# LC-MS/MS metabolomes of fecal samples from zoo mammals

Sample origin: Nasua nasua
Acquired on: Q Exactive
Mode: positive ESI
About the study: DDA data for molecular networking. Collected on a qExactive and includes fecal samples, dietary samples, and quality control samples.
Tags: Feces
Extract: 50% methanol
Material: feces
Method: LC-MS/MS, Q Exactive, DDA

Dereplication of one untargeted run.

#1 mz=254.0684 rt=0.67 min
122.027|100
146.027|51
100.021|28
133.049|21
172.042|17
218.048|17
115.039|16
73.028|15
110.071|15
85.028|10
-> Ion C8H16NO6S+, likely [M+H]+ of C8H15NO6S; structure open. Estimated probability 0.97.
Fragment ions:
218.048: C8H12NO4S+
172.042: C7H10NO2S+
146.027: C5H8NO2S+
133.049: C5H9O4+
122.027: C3H8NO2S+
115.039: C5H7O3+
100.021: C4H6NS+
85.028: C4H5O2+
73.028: C3H5O2+
Chance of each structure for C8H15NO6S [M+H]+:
Ribose-cysteine, O=C(O)C1CSC(C(O)C(O)C(O)CO)N1, p=0.21
O=C(O)C(CS)NC1OCC(O)C(O)C1O, p=0.14
O=C(O)C(CS)NC1OC(CO)C(O)C1O, p=0.13
other, p=0.52

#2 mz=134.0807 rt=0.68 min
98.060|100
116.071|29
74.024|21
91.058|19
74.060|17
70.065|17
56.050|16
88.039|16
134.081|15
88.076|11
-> The ion is C5H12NO3+. Class: Carboxylic acids and derivatives. Estimated probability 1.00.
Fragment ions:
134.081: C5H12NO3+ precursor
116.071: C5H10NO2+
98.060: C5H8NO+
88.076: C4H10NO+
88.039: C3H6NO2+
74.060: C3H8NO+
74.024: C2H4NO2+
70.065: C4H8N+
56.050: C3H6N+

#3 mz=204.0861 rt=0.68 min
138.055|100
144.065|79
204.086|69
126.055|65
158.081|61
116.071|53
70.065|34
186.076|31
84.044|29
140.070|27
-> The ion is C8H14NO5+. Estimated probability 1.00.
Fragment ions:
204.086: C8H14NO5+ precursor
186.076: C8H12NO4+
158.081: C7H12NO3+
144.065: C6H10NO3+
140.070: C7H10NO2+
138.055: C7H8NO2+
126.055: C6H8NO2+
116.071: C5H10NO2+
84.044: C4H6NO+
70.065: C4H8N+

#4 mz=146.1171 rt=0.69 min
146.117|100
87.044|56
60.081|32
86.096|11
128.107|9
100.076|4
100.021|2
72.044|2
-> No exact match. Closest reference: Carnitine, C[N+](C)(C)CC(O)CC(=O)O ([M]+ 162.1125), shifted by -15.9949 (-O). Ion formula C7H16NO2+. The formula is firmer than the structure.
Fragment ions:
146.117: C7H16NO2+ precursor
87.044: C4H7O2+
86.096: C5H12N+
72.044: C3H6NO+
60.081: C3H10N+

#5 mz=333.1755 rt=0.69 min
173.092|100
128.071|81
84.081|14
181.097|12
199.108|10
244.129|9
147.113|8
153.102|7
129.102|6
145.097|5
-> Level 3: related to the [M+H]+ ion of Aladapcin, CC(NC(=O)C(C)NC(=O)C(N)CCCC(N)C(N)=O)C(=O)O, with +O -HN (+0.9840 Da). Likely C13H24N4O6, observed as [M+H]+. The formula is firmer than the structure.
Fragment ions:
244.129: C10H18N3O4+
199.108: C9H15N2O3+
181.097: C9H13N2O2+
173.092: C7H13N2O3+
153.102: C8H13N2O+
128.071: C6H10NO2+
84.081: C5H10N+

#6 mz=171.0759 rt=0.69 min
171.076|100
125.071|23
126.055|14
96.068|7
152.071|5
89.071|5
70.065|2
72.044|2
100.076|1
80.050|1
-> Ion C7H11N2O3+, likely [M+H]+ of C7H10N2O3; structure open. Class: Azoles. Estimated probability 0.89.
Fragment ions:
171.076: C7H11N2O3+ precursor
126.055: C6H8NO2+
125.071: C6H9N2O+
100.076: C5H10NO+
89.071: C3H9N2O+
80.050: C5H6N+
72.044: C3H6NO+
70.065: C4H8N+
Chance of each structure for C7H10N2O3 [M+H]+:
1-methyl-5-imidazolelactic acid, Cn1cncc1CC(O)C(=O)O, p=0.55
2-hydroxy-3-(1-methylimidazol-4-yl)propanoic acid, Cn1cnc(CC(O)C(=O)O)c1, p=0.07
other, p=0.38

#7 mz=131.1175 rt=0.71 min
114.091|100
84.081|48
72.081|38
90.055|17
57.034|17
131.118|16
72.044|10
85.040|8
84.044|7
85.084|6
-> Tentative: N-acetylputrescine (C6H14N2O, [M+H]+), CC(=O)NCCCCN, or a close isomer. Class: Carboximidic acids and derivatives.
Fragment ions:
131.118: C6H15N2O+ precursor
114.091: C6H12NO+
84.081: C5H10N+
72.081: C4H10N+
72.044: C3H6NO+

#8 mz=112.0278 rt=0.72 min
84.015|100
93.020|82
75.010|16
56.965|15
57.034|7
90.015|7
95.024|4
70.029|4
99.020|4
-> Unknown.

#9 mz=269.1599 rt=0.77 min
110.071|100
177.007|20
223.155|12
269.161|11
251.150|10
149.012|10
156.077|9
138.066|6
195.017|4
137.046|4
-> C12H20N4O3, [M+H]+: Histidinyl-Isoleucine or an isomer (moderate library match). CCC(C)C(NC(=O)C(N)Cc1c[nH]cn1)C(=O)O Alternative with the same formula: Histidinyl-Leucine (CC(C)CC(NC(=O)C(N)Cc1c[nH]cn1)C(=O)O). Belongs to Organic acids and derivatives / Carboxylic acids and derivatives.
Fragment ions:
269.161: C12H21N4O3+ precursor
251.150: C12H19N4O2+
223.155: C11H19N4O+
156.077: C6H10N3O2+
138.066: C6H8N3O+
137.046: C5H5N4O+
110.071: C5H8N3+

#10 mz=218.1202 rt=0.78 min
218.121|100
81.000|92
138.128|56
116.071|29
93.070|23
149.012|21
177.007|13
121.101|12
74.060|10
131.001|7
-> Ion C10H20NO2S+, likely [M+H]+ of C10H19NO2S; structure open. Class: Sulfonyls. Estimated probability 0.92.
Fragment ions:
218.121: C10H20NO2S+ precursor
138.128: C9H16N+
121.101: C9H13+
116.071: C5H10NO2+
93.070: C7H9+
81.000: CH5O2S+
74.060: C3H8NO+
Chance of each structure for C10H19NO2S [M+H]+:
9-methylsulfonylnonanenitrile, CS(=O)(=O)CCCCCCCCC#N, p=0.46
other, p=0.54

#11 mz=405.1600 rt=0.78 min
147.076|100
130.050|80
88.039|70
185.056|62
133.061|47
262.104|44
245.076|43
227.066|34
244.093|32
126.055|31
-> Ion C15H25N4O9+, likely [M+H]+ of C15H24N4O9; structure open. Class: Polypeptides. Estimated probability 1.00.
Fragment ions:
262.104: C9H16N3O6+
245.076: C9H13N2O6+
244.093: C9H14N3O5+
227.066: C9H11N2O5+
185.056: C7H9N2O4+
147.076: C5H11N2O3+
133.061: C4H9N2O3+
130.050: C5H8NO3+
126.055: C6H8NO2+
88.039: C3H6NO2+
Chance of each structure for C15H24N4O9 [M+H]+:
CC(=O)NC(C(=O)NC(CC(=O)O)C(=O)NC(CCC(N)=O)C(=O)O)C(C)O (in silico), p=0.17
other, p=0.83

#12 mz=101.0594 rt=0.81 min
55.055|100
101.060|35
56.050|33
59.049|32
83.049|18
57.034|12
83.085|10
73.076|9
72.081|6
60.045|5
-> Ion C5H9O2+, likely [M+H]+ of C5H8O2; structure open. Estimated probability 0.96.
Fragment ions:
101.060: C5H9O2+ precursor
83.049: C5H7O+
59.049: C3H7O+
57.034: C3H5O+
55.055: C4H7+
Chance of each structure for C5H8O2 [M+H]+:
5-valerolactone, O=C1CCCCO1, p=0.48
4-pentenoic acid, C=CCCC(=O)O, p=0.05
Gamma-Valerolactone, CC1CCC(=O)O1, p=0.05
Glutaraldehyde, O=CCCCC=O, p=0.03
other, p=0.39

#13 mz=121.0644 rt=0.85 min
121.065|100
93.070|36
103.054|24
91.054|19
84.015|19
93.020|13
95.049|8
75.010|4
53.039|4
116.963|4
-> The ion is C8H9O+. Estimated probability 1.00.
Fragment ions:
121.065: C8H9O+ precursor
103.054: C8H7+
95.049: C6H7O+
93.070: C7H9+
91.054: C7H7+
53.039: C4H5+

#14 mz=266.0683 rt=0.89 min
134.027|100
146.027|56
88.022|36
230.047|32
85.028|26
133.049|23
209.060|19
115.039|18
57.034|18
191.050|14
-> Ion C9H16NO6S+, likely [M+H]+ of C9H15NO6S; structure open. Class: Carboxylic acids and derivatives. Estimated probability 0.94.
Fragment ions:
230.047: C9H12NO4S+
146.027: C5H8NO2S+
134.027: C4H8NO2S+
133.049: C5H9O4+
115.039: C5H7O3+
88.022: C3H6NS+
85.028: C4H5O2+
57.034: C3H5O+
Chance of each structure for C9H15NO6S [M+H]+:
O=C(O)C1CSCN1C1OC(CO)C(O)C1O (in silico), p=0.07
O=C(O)C1CSC(C2OC(CO)C(O)C2O)N1, p=0.05
O=C(O)C1CSC(C2OCC(O)C(O)C2O)N1, p=0.03
other, p=0.85

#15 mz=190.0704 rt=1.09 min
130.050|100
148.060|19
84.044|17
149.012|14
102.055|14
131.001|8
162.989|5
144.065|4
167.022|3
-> C7H11NO5, seen as [M+H]+. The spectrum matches N-acetyl-dl-glutamic acid, CC(=O)NC(CCC(=O)O)C(=O)O (MSI level 2). Class: Organic acids and derivatives > Carboxylic acids and derivatives.
Fragment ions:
148.060: C5H10NO4+
144.065: C6H10NO3+
130.050: C5H8NO3+ (*CC(NC(C)=O)C(=O)O)
102.055: C4H8NO2+
84.044: C4H6NO+

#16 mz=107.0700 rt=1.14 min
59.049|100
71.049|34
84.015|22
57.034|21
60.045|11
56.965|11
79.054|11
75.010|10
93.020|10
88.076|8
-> Ion C4H11O3+, likely [M+H]+ of C4H10O3; structure open. Class: Organooxygen compounds. Estimated probability 1.00.
Fragment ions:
71.049: C4H7O+
59.049: C3H7O+
57.034: C3H5O+
Chance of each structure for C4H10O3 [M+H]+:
1-Deoxy-threitol, CC(O)C(O)CO, p=0.44
1,2,4-Butanetriol, OCCC(O)CO, p=0.07
2-(hydroxymethyl)propane-1,3-diol, OCC(CO)CO, p=0.03
other, p=0.46

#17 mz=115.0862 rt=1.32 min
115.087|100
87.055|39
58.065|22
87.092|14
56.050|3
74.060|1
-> Ion C5H11N2O+, likely [M+H]+ of C5H10N2O; structure open. Estimated probability 0.99.
Fragment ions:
115.087: C5H11N2O+ precursor
87.092: C4H11N2+
87.055: C3H7N2O+
58.065: C3H8N+
56.050: C3H6N+
Chance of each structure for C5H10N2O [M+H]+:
1,3-Dimethyl-2-imidazolidinone, CN1CCN(C)C1=O, p=0.39
1-methylpiperazin-2-one, CN1CCNCC1=O, p=0.04
other, p=0.57

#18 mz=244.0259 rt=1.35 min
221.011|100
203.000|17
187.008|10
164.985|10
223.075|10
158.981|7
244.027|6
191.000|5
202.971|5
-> Unknown.

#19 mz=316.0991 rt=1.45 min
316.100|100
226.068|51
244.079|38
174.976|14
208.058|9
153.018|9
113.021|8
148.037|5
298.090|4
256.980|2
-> Formula C11H19NO8, ion [M+Na]+. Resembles N-Acetylmuramic Acid (CC(=O)NC1C(O)OC(CO)C(O)C1OC(C)C(=O)O) but not peak for peak; possibly an isomer. (Organooxygen compounds).
Fragment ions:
316.100: C11H19NNaO8+ precursor
298.090: C11H17NNaO7+
244.079: C8H15NNaO6+
226.068: C8H13NNaO5+
208.058: C8H11NNaO4+
148.037: C6H7NNaO2+
113.021: C3H6NaO3+

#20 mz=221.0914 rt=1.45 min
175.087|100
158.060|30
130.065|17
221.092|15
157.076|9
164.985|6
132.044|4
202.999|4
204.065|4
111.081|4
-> Ion C11H13N2O3+, likely [M+H]+ of C11H12N2O3; structure open. Estimated probability 0.95.
Fragment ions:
221.092: C11H13N2O3+ precursor
175.087: C10H11N2O+
158.060: C10H8NO+
157.076: C10H9N2+
132.044: C8H6NO+
130.065: C9H8N+
Chance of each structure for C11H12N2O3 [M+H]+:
Oxindolylalanine, NC(CC1C(=O)Nc2ccccc21)C(=O)O, p=0.50
O=C(O)C1CC2c3ccccc3NOC2N1, p=0.04
2-(3-amino-2-oxo-3,4-dihydro-1H-quinolin-4-yl)acetic acid, NC1C(=O)Nc2ccccc2C1CC(=O)O, p=0.04
O=C(O)C1CC2(O)c3ccccc3NC2N1, p=0.03
other, p=0.39

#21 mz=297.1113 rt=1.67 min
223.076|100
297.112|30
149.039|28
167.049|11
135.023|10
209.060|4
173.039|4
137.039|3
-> Precursor ion composition C18H17O4+; no structure assigned.
Fragment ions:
297.112: C18H17O4+ precursor
223.076: C15H11O2+
209.060: C14H9O2+
167.049: C12H7O+

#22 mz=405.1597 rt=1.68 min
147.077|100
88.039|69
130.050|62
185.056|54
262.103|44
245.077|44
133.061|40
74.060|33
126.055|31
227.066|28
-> Ion C15H25N4O9+, likely [M+H]+ of C15H24N4O9; structure open. Class: Polypeptides. Estimated probability 0.98.
Fragment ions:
262.103: C9H16N3O6+
245.077: C9H13N2O6+
227.066: C9H11N2O5+
185.056: C7H9N2O4+
147.077: C5H11N2O3+
133.061: C4H9N2O3+
130.050: C5H8NO3+
126.055: C6H8NO2+
88.039: C3H6NO2+
74.060: C3H8NO+
Chance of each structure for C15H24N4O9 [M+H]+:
CC(=O)NC(C(=O)NC(CC(=O)O)C(=O)NC(CCC(N)=O)C(=O)O)C(C)O (in silico), p=0.17
other, p=0.83

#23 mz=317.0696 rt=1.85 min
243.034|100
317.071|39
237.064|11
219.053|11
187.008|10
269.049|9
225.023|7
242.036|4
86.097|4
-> No annotation.

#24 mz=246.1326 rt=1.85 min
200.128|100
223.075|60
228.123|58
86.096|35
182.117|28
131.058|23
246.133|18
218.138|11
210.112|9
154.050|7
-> The ion is C11H20NO5+. Class: Carboxylic acids and derivatives. Estimated probability 1.00.
Fragment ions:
246.133: C11H20NO5+ precursor
228.123: C11H18NO4+
218.138: C10H20NO4+
210.112: C11H16NO3+
200.128: C10H18NO3+
182.117: C10H16NO2+
86.096: C5H12N+

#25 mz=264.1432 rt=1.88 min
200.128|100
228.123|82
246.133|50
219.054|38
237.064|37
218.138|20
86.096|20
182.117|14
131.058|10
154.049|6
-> Ion C11H22NO6+, likely [M+H]+ of C11H21NO6; structure open. Class: Carboxylic acids and derivatives. Estimated probability 0.94.
Fragment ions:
246.133: C11H20NO5+
228.123: C11H18NO4+
218.138: C10H20NO4+
200.128: C10H18NO3+
182.117: C10H16NO2+
86.096: C5H12N+
Chance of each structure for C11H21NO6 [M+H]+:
CC(C)CC(NCC(=O)C(O)C(O)CO)C(=O)O, p=0.19
CC(C)CC(NCC1(O)OCC(O)C1O)C(=O)O (in silico), p=0.06
other, p=0.75

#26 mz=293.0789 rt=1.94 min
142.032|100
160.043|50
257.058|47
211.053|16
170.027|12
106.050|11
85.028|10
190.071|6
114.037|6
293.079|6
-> The ion is C10H17N2O6S+. Class: Carboxylic acids and derivatives. Estimated probability 0.95.
Fragment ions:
293.079: C10H17N2O6S+ precursor
257.058: C10H13N2O4S+
211.053: C9H11N2O2S+
190.071: C7H12NO5+
170.027: C7H8NO2S+
160.043: C6H10NO2S+
142.032: C6H8NOS+
114.037: C5H8NS+
106.050: C3H8NO3+
85.028: C4H5O2+

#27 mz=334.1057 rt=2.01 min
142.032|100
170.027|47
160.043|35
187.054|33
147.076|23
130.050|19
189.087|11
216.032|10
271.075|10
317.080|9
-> Ion C12H20N3O6S+, likely [M+H]+ of C12H19N3O6S; structure open. Class: Carboxylic acids and derivatives. Estimated probability 0.82.
Fragment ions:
317.080: C12H17N2O6S+
271.075: C11H15N2O4S+
216.032: C8H10NO4S+
189.087: C7H13N2O4+
187.054: C7H11N2O2S+
170.027: C7H8NO2S+
160.043: C6H10NO2S+
147.076: C5H11N2O3+
142.032: C6H8NOS+
130.050: C5H8NO3+

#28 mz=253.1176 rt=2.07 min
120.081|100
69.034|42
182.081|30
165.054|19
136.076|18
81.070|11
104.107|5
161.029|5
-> Ion C12H17N2O4+, likely [M+H]+ of C12H16N2O4; structure open. Class: Carboxylic acids and derivatives. Estimated probability 0.95.
Fragment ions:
182.081: C9H12NO3+
165.054: C9H9O3+
136.076: C8H10NO+
120.081: C8H10N+
81.070: C6H9+
69.034: C4H5O+

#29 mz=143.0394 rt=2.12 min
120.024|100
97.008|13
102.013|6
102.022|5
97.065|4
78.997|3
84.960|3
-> No annotation.

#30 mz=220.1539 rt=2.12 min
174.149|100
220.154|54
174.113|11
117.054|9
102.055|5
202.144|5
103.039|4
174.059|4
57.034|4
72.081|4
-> Ion C10H22NO4+, likely [M+H]+ of C10H21NO4; structure open. Class: Carboxylic acids and derivatives. Estimated probability 0.98.
Fragment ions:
220.154: C10H22NO4+ precursor
202.144: C10H20NO3+
174.149: C9H20NO2+
174.113: C8H16NO3+
117.054: C5H9O3+
103.039: C4H7O3+
102.055: C4H8NO2+
72.081: C4H10N+
57.034: C3H5O+
